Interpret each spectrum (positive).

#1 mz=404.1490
{116.071, 100} = C5H10NO2+
{70.065, 55} = C4H8N+
{231.097, 42} = C9H15N2O5+
{104.053, 26} = C4H10NS+
{196.060, 21} = C9H10NO4+
{174.058, 16} = C7H12NO2S+
{56.050, 14} = C3H6N+
{88.039, 14} = C3H6NO2+
{146.063, 12} = C6H12NOS+
{61.011, 11} = C2H5S+
ID: Likely formula C16H25N3O7S ([M+H]+, ion C16H26N3O7S+). Likely class: Carboxylic acids and derivatives. RT = 3.8 min.
Structure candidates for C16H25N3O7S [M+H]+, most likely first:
- 22% CSCCC(NC(C)=O)C(=O)NC(CC(=O)O)C(=O)N1CCCC1C(=O)O (in silico)
- 78% other

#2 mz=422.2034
{120.081, 100} = C8H10N+
{70.065, 27} = C4H8N+
{276.134, 14} = C14H18N3O3+
{84.081, 10} = C5H10N+
{347.171, 7} = C17H23N4O4+
{91.062, 6}
{147.075, 5}
{86.096, 4} = C5H12N+
{177.101, 4}
{419.223, 4}
ID: Likely formula C19H27N5O6 ([M+H]+, ion C19H28N5O6+). Likely class: Polypeptides. RT = 3.3 min

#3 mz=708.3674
{84.081, 100} = C5H10N+
{129.102, 58} = C6H13N2O+
{70.065, 32} = C4H8N+
{86.096, 26} = C5H12N+
{708.366, 16} = precursor
{84.044, 13} = C4H6NO+
{136.076, 11}
{72.081, 10} = C4H10N+
{120.081, 10} = C8H10N+
{130.086, 8} = C6H12NO2+
ID: Best formula C40H46FN7O4 as [M+H]+; not identified further. RT = 4.0 min

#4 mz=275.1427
{275.142, 100} = precursor
{132.011, 24} = C4H6NO2S+
{154.123, 24} = C9H16NO+
{86.006, 23} = C3H4NS+
{212.110, 23} = C11H18NOS+
{258.116, 17} = C12H20NO3S+
{97.011, 16} = C5H5S+
{93.070, 12} = C7H9+
{135.081, 12} = C9H11O+
{58.995, 9} = C2H3S+
ID: Likely formula C12H22N2O3S ([M+H]+, ion C12H23N2O3S+). RT = 3.6 min.
Structure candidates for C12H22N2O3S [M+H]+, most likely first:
- 13% NC(=O)CCCCCCCC1NC(C(=O)O)CS1 (in silico)
- 87% other

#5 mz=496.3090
{108.048, 100} = C3H10NOS+
{496.309, 64} = precursor
{378.279, 55} = C26H36NO+
{396.290, 45} = C26H38NO2+
{460.288, 45} = C27H42NO3S+
{98.060, 41} = C5H8NO+
{442.277, 33} = C27H40NO2S+
{335.236, 31} = C24H31O+
{478.298, 30} = C27H44NO4S+
{317.226, 26} = C24H29+
ID: The ion is C27H46NO5S+. Likely class: Steroids and steroid derivatives. RT = 5.5 min

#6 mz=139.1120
{83.049, 100} = C5H7O+
{139.112, 31} = precursor
{55.054, 27} = C4H7+
{116.972, 26}
{79.054, 23} = C6H7+
{93.070, 23} = C7H9+
{113.964, 14}
{69.070, 12} = C5H9+
{97.065, 12} = C6H9O+
{67.054, 11} = C5H7+
ID: The ion is C9H15O+. May be an in-source fragment. RT = 4.1 min

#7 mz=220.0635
{156.048, 100} = C7H10NOS+
{220.064, 74} = precursor
{203.037, 41} = C8H11O4S+
{85.028, 37} = C4H5O2+
{131.016, 35} = C5H7O2S+
{98.060, 32} = C5H8NO+
{86.032, 22}
{58.995, 20} = C2H3S+
{85.011, 19} = C4H5S+
{56.050, 16} = C3H6N+
ID: The ion is C8H14NO4S+. Likely class: Carboxylic acids and derivatives. RT = 1.1 min

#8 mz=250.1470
{69.070, 100} = C5H9+
{111.117, 24} = C8H15+
{233.120, 19} = C11H21O3S+
{129.128, 15} = C8H17O+
{55.055, 10} = C4H7+
{250.148, 8} = precursor
{105.001, 4}
{57.070, 2}
{156.076, 2}
{86.990, 2}
ID: The ion is C11H24NO3S+. Likely class: Carboxylic acids and derivatives. RT = 4.4 min

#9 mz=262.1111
{262.111, 100} = precursor
{132.011, 41} = C4H6NO2S+
{95.086, 34} = C7H11+
{86.006, 26} = C3H4NS+
{58.995, 15} = C2H3S+
{132.995, 13} = C4H5O3S+
{140.107, 13} = C8H14NO+
{137.042, 12} = C8H9S+
{198.095, 12} = C10H16NOS+
{86.990, 12} = C3H3OS+
ID: Likely formula C11H19NO4S ([M+H]+, ion C11H20NO4S+). Likely class: Carboxylic acids and derivatives. RT = 3.7 min.
Structure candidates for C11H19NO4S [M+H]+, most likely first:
- 18% O=C(O)CCCCCCC1NC(C(=O)O)CS1 (in silico)
- 82% other

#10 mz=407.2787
{371.258, 100} = C24H35O3+
{255.211, 73}
{353.247, 64} = C24H33O2+
{253.195, 43}
{145.101, 29} = C11H13+
{389.269, 28} = C24H37O4+
{107.086, 26} = C8H11+
{105.070, 25} = C8H9+
{95.086, 21} = C7H11+
{159.117, 21} = C12H15+
ID: Level 3: related to the [M+H-H2O]+ ion of cholic acid, CC(CCC(=O)O)C1CCC2C3C(O)CC4CC(O)CCC4(C)C3CC(O)C12C, with +O (+15.9949 Da). Ion formula C24H39O5+. Probably an extra oxygen (hydroxylated or oxidized form); the site is not known. The formula is firmer than the structure. RT = 5.5 min

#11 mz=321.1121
{148.060, 100} = C5H10NO4+
{104.053, 71} = C4H10NS+
{84.044, 54} = C4H6NO+
{61.011, 45} = C2H5S+
{146.063, 41} = C6H12NOS+
{56.050, 37} = C3H6N+
{130.050, 30} = C5H8NO3+
{70.065, 26} = C4H8N+
{102.055, 25} = C4H8NO2+
{174.058, 18} = C7H12NO2S+
ID: Likely formula C12H20N2O6S ([M+H]+, ion C12H21N2O6S+). Likely class: Carboxylic acids and derivatives. RT = 3.2 min.
Structure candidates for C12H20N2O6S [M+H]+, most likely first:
- 23% CSCCC(NC(C)=O)C(=O)NC(CCC(=O)O)C(=O)O (in silico)
- 77% other

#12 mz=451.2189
{120.081, 100} = C8H10N+
{86.096, 20} = C5H12N+
{281.113, 16} = C13H17N2O5+
{143.118, 11} = C7H15N2O+
{103.055, 5} = C8H7+
{171.113, 4} = C8H15N2O2+
{91.063, 3}
{297.965, 2}
{279.996, 2}
ID: Likely formula C21H30N4O7 ([M+H]+, ion C21H31N4O7+). Likely class: Polypeptides. RT = 4.2 min

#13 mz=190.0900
{86.096, 100} = C5H12N+
{173.063, 74} = C8H13O2S+
{58.995, 69} = C2H3S+
{190.090, 41} = precursor
{144.084, 34} = C7H14NS+
{67.054, 33} = C5H7+
{86.990, 30} = C3H3OS+
{105.001, 18} = C3H5O2S+
{76.021, 18} = C2H6NS+
{69.070, 16} = C5H9+
ID: Likely formula C8H15NO2S ([M+H]+, ion C8H16NO2S+). Likely class: Carboxylic acids and derivatives. RT = 3.8 min.
Structure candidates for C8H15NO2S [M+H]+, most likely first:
- 35% 2-(2-methylpropyl)-1,3-thiazolidine-4-carboxylic acid, CC(C)CC1NC(C(=O)O)CS1
- 17% 2-butyl-1,3-thiazolidine-4-carboxylic acid, CCCCC1NC(C(=O)O)CS1
- 3% 2-butan-2-yl-1,3-thiazolidine-4-carboxylic acid, CCC(C)C1NC(C(=O)O)CS1
- 45% other

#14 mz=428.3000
{339.232, 100} = C23H31O2+
{357.241, 58}
{375.253, 36} = C23H35O4+
{321.221, 35}
{257.153, 23}
{293.226, 18} = C22H29+
{211.148, 15} = C16H19+
{171.117, 13} = C13H15+
{169.101, 12} = C13H13+
{197.133, 12} = C15H17+
ID: Likely formula C23H38O6 ([M+NH4]+, ion C23H42NO6+). Likely class: Steroids and steroid derivatives. RT = 5.4 min

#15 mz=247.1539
{55.054, 100} = C4H7+
{83.085, 76} = C6H11+
{101.060, 46} = C5H9O2+
{129.055, 42} = C6H9O3+
{147.065, 38} = C6H11O4+
{111.044, 31} = C6H7O2+
{211.133, 20} = C12H19O3+
{83.049, 19} = C5H7O+
{229.144, 13} = C12H21O4+
{101.096, 11} = C6H13O+
ID: Likely formula C12H22O5 ([M+H]+, ion C12H23O5+). RT = 4.8 min.
Structure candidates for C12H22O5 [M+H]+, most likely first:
- 21% 6-(3-hydroxyhexoxy)-6-oxohexanoic acid, CCCC(O)CCOC(=O)CCCCC(=O)O
- 11% 6-(4-hydroxyhexoxy)-6-oxohexanoic acid, CCC(O)CCCOC(=O)CCCCC(=O)O
- 68% other

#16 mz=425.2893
{371.257, 100} = C24H35O3+
{255.211, 71}
{353.247, 59} = C24H33O2+
{253.195, 40}
{389.268, 24} = C24H37O4+
{159.117, 23} = C12H15+
{145.101, 22} = C11H13+
{95.086, 19} = C7H11+
{105.070, 18} = C8H9+
{107.086, 17} = C8H11+
ID: Likely formula C24H40O6 ([M+H]+, ion C24H41O6+). RT = 5.5 min

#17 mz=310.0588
{292.048, 100} = C10H14NO7S+
{70.065, 43} = C4H8N+
{190.017, 39} = C6H8NO4S+
{132.012, 36} = C4H6NO2S+
{144.011, 36} = C5H6NO2S+
{188.001, 32} = C6H6NO4S+
{232.028, 26} = C8H10NO5S+
{213.124, 19}
{129.996, 18} = C4H4NO2S+
{218.012, 16} = C7H8NO5S+
ID: Likely formula C10H15NO8S ([M+H]+, ion C10H16NO8S+). Likely class: Carboxylic acids and derivatives. RT = 1.1 min

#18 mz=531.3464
{124.043, 100} = C3H10NO2S+
{478.299, 77} = C27H44NO4S+
{460.286, 19}
{159.117, 16} = C12H15+
{337.252, 14}
{95.086, 12} = C7H11+
{319.243, 11} = C24H31+
{199.148, 11} = C15H19+
{157.101, 10} = C12H13+
{161.133, 10} = C12H17+
ID: Likely formula C27H47NO6S ([M+NH4]+, ion C27H51N2O6S+). RT = 5.4 min.
Structure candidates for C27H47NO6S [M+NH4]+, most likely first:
- 18% CC(CCC(=O)NCCS(C)(=O)=O)C1CCC2C3C(O)CC4CC(O)CCC4(C)C3CC(O)C12C
- 18% CC(CCC(=O)NCCS(C)(=O)=O)C1CCC2C3C(O)C(O)C4CC(O)CCC4(C)C3CCC12C (in silico)
- 64% other

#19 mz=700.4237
{86.096, 100} = C5H12N+
{185.129, 50} = C9H17N2O2+
{72.081, 34} = C4H10N+
{256.166, 30} = C12H22N3O3+
{157.133, 29} = C8H17N2O+
{70.065, 19} = C4H8N+
{468.318, 17}
{369.249, 15}
{355.235, 12} = C17H31N4O4+
{84.081, 11} = C5H10N+
ID: Likely formula C32H57N7O10 ([M+H]+, ion C32H58N7O10+). RT = 4.3 min

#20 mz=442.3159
{371.258, 100} = C24H35O3+
{255.210, 66}
{353.247, 51} = C24H33O2+
{389.268, 50} = C24H37O4+
{253.195, 27}
{159.117, 16} = C12H15+
{283.242, 16} = C21H31+
{145.101, 15} = C11H13+
{105.070, 14} = C8H9+
{407.279, 14} = C24H39O5+
ID: Likely formula C24H40O6 ([M+NH4]+, ion C24H44NO6+). Likely class: Steroids and steroid derivatives. RT = 5.7 min.
Structure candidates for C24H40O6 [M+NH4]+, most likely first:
- 5% 1b,3a,7b-Trihydroxy-5b-cholanoic acid, CC12CCC3C(C(O)CC4CC(O)CC(O)C43C)C1CCC2C(O)CCCC(=O)O
- 4% CC(CC(O)C(=O)O)C1CC(O)C2C3C(O)CC4CC(O)CCC4(C)C3CCC12C
- 3% CC(C(O)CC(=O)O)C1CCC2C3C(O)CC4CC(O)CCC4(C)C3CC(O)C12C
- 88% other

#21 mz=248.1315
{159.084, 100} = C8H15OS+
{122.027, 73} = C3H8NO2S+
{127.112, 46} = C8H15O+
{67.054, 37} = C5H7+
{109.101, 34} = C8H13+
{230.121, 15} = C11H20NO2S+
{57.034, 14} = C3H5O+
{76.022, 14} = C2H6NS+
{132.011, 12} = C4H6NO2S+
{89.005, 12} = C3H5OS+
ID: Likely formula C11H21NO3S ([M+H]+, ion C11H22NO3S+). RT = 4.5 min.
Structure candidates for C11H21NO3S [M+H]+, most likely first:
- 16% CCCCCC(=O)CCSCC(N)C(=O)O (in silico)
- 84% other

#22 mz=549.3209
{126.022, 100} = C2H8NO3S+
{478.263, 91} = C26H40NO5S+
{496.274, 65} = C26H42NO6S+
{460.253, 32} = C26H38NO4S+
{353.247, 21}
{159.117, 18} = C12H15+
{335.237, 15}
{119.085, 14} = C9H11+
{317.227, 14}
{157.101, 14} = C12H13+
ID: Likely formula C26H45NO8S ([M+NH4]+, ion C26H49N2O8S+). Likely class: Steroids and steroid derivatives. RT = 5.0 min.
Structure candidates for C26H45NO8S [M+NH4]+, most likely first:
- 7% CC(CCC(=O)NCCS(=O)(=O)O)C1CCC2(O)C3C(O)CC4CC(O)CC(O)C4(C)C3CCC12C
- 4% CC(CCC(=O)NCCS(=O)(=O)O)C1CCC2C3C(O)CC4C(O)C(O)CCC4(C)C3CC(O)C12C
- 89% other

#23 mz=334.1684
{132.011, 100} = C4H6NO2S+
{86.006, 48} = C3H4NS+
{148.042, 30} = C5H10NO2S+
{298.146, 13} = C15H24NO3S+
{151.112, 9} = C10H15O+
{76.022, 8} = C2H6NS+
{316.159, 7} = C15H26NO4S+
{79.054, 7} = C6H7+
{72.964, 6}
{233.117, 6} = C14H17O3+
ID: Likely formula C15H27NO5S ([M+H]+, ion C15H28NO5S+). RT = 4.2 min

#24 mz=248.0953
{248.095, 100} = precursor
{132.011, 39} = C4H6NO2S+
{81.070, 36} = C6H9+
{97.011, 33} = C5H5S+
{231.069, 18} = C10H15O4S+
{98.097, 15} = C6H12N+
{132.995, 15} = C4H5O3S+
{86.990, 14} = C3H3OS+
{58.995, 14} = C2H3S+
{86.006, 14} = C3H4NS+
ID: Likely formula C10H17NO4S ([M+H]+, ion C10H18NO4S+). Likely class: Carboxylic acids and derivatives. RT = 3.4 min.
Structure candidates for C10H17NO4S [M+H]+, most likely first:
- 38% 2-(5-carboxypentyl)-1,3-thiazolidine-4-carboxylic acid, O=C(O)CCCCCC1NC(C(=O)O)CS1
- 6% CCCCC(C(=O)O)C1NC(C(=O)O)CS1 (in silico)
- 3% CC(C)CC(C(=O)O)C1NC(C(=O)O)CS1 (in silico)
- 53% other

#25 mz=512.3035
{458.273, 100} = C27H40NO3S+
{337.251, 30}
{209.133, 26} = C16H17+
{199.149, 19} = C15H19+
{159.118, 16} = C12H15+
{95.086, 15} = C7H11+
{105.070, 14} = C8H9+
{227.144, 14} = C16H19O+
{119.086, 12} = C9H11+
{157.102, 12} = C12H13+
ID: The ion is C27H46NO6S+. Likely class: Steroids and steroid derivatives. RT = 5.7 min

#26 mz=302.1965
{81.070, 100} = C6H9+
{302.196, 94} = precursor
{99.080, 81} = C6H11O+
{85.028, 27} = C4H5O2+
{91.070, 13}
{60.081, 9} = C3H10N+
{144.102, 8} = C7H14NO2+
{254.053, 8}
{86.097, 7} = C5H12N+
{55.054, 7} = C4H7+
ID: The ion is C15H28NO5+. RT = 4.0 min

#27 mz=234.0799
{156.048, 100} = C7H10NOS+
{234.079, 87} = precursor
{145.032, 73} = C6H9O2S+
{85.011, 38} = C4H5S+
{217.053, 34} = C9H13O4S+
{56.050, 27} = C3H6N+
{98.060, 24} = C5H8NO+
{113.006, 23} = C5H5OS+
{58.995, 13} = C2H3S+
{103.021, 13} = C4H7OS+
ID: Likely formula C9H15NO4S ([M+H]+, ion C9H16NO4S+). RT = 3.2 min.
Structure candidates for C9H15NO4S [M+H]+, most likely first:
- 11% COC(=O)CCCC1NC(C(=O)O)CS1 (in silico)
- 6% COC1COCCC12NC(C(=O)O)CS2
- 4% COC(=O)CCC1(C)NC(C(=O)O)CS1 (in silico)
- 79% other

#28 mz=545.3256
{474.267, 100} = C27H40NO4S+
{335.237, 31}
{353.247, 24}
{510.288, 22} = C27H44NO6S+
{122.027, 20} = C3H8NO2S+
{235.148, 14}
{456.257, 11} = C27H38NO3S+
{371.258, 11} = C24H35O3+
{227.142, 11}
{199.147, 11} = C15H19+
ID: Likely formula C27H45NO7S ([M+NH4]+, ion C27H49N2O7S+). Likely class: Steroids and steroid derivatives. RT = 5.6 min.
Structure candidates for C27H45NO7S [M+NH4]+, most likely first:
- 8% CC(CCC(=O)NC(CS)C(=O)O)C1CCC2C3C(O)C(O)C4CC(O)CCC4(C)C3CC(O)C12C (in silico)
- 3% CC(CCC(=O)NC(CS)C(=O)O)C1CCC2C3C(O)CC4CC(O)CCC4(C)C3(O)CC(O)C12C (in silico)
- 3% CC(CCC(=O)NC(CS)C(=O)O)C1CCC2C3C(O)CC4CC(O)CCC4(C)C3CC(O)C12CO (in silico)
- 86% other

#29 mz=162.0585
{58.065, 100} = C3H8N+
{145.032, 60} = C6H9O2S+
{58.995, 40} = C2H3S+
{86.990, 33} = C3H3OS+
{116.053, 31} = C5H10NS+
{73.011, 27} = C3H5S+
{99.026, 22} = C5H7S+
{162.058, 21} = precursor
{105.001, 18} = C3H5O2S+
{116.972, 12}
ID: The ion is C6H12NO2S+. Likely class: Carboxylic acids and derivatives. RT = 1.2 min

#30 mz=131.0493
{103.054, 100} = C8H7+
{125.961, 15}
{71.929, 11}
{107.950, 8}
{89.940, 6}
{97.010, 5}
{72.937, 4}
{88.004, 4}
{95.049, 3}
{87.004, 3}
ID: The ion is C9H7O+. RT = 1.6 min.
Structure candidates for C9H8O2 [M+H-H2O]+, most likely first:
- 37% Cinnamic acid, O=C(O)C=Cc1ccccc1
- 63% other

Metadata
Species: Mus musculus
Instrument: Q Exactive
This injection: extract: 70% methanol; material: ileum
Study: BAAT knockout mouse metabolome
